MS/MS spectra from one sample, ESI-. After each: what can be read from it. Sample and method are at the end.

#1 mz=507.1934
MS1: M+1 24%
# intense (above 30% of base peak)
253.0931 [C9H17O8-]
# moderate (5-30%)
119.0357 [C4H7O4-]; 161.0455 [C6H9O5-]; 254.0982
Ion formula C18H35O16-; adduct and structure open. This ion alone may not settle the call. Confidence 0.97. Retention 0.5 min.

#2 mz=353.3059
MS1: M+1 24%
# intense (above 30% of base peak)
353.3075 [C22H41O3- precursor]
# moderate (5-30%)
225.1855 [C14H25O2-]; 306.1947; 336.3047
Ion formula C22H41O3-; adduct and structure open. Confidence 0.97. Retention 8.5 min.

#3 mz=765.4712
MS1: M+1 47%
# intense (above 30% of base peak)
765.4731 [C42H70O10P- precursor]
# moderate (5-30%)
126.9058; 253.2186; 301.2187 [C20H29O2-]; 529.2548; 530.2614; 763.4625; 763.4767
# faint (below 5%)
152.9973; 253.1993; 254.2208; 255.2238; 275.1969; 302.2181; 437.2066; 511.2562; 531.2637; 627.3500
Level 3: PG 16:1_20:5 | C42H71O10P | [M-H]-. Double-bond positions are not determined. Retention 9.6 min.

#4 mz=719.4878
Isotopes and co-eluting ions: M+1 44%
# intense (above 30% of base peak)
719.4879 [C38H72O10P- precursor]
# moderate (5-30%)
253.2176 [C16H29O2-]; 254.2238; 255.2333 [C16H31O2-]; 312.2940; 313.2990
# faint (below 5%)
152.9967 [C3H6O5P-]
phosphatidylglycerol (or its isomer BMP); PG 16:0_16:1; C38H73O10P; [M-H]-. Chain lengths come from the fragments; sn-positions and double-bond positions are open. Retention 10.1 min.

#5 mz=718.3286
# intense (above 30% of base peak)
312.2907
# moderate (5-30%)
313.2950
Ion C36H42F2N9O5-; neutral C36H43F2N9O5, RDBE 19; structure open. Retention 10.7 min.

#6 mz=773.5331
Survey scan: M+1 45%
# intense (above 30% of base peak)
281.2488 [C18H33O2-]; 773.5317 [C42H78O10P- precursor]
# moderate (5-30%)
126.9055; 282.2538; 771.5629
# faint (below 5%)
130.9452; 417.2385; 670.4171
Ion C42H78O10P-, likely [M-H]- of C42H79O10P; structure open. Confidence 0.95. Retention 10.8 min.

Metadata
Sample origin: Asparagopsis taxiformis
Acquired on: Bruker timsTOF
Study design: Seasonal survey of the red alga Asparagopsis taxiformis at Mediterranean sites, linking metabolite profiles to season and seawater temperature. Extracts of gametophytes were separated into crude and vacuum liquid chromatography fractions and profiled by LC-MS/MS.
Time: Spring
Material: gametophyte thalli
Extract: crude extract
Sampling year: 2022
Sample: chromatography: Reversed phase; Phenomenex Kinetex C18 (50 x 2.1mm,1.7um)
Dataset: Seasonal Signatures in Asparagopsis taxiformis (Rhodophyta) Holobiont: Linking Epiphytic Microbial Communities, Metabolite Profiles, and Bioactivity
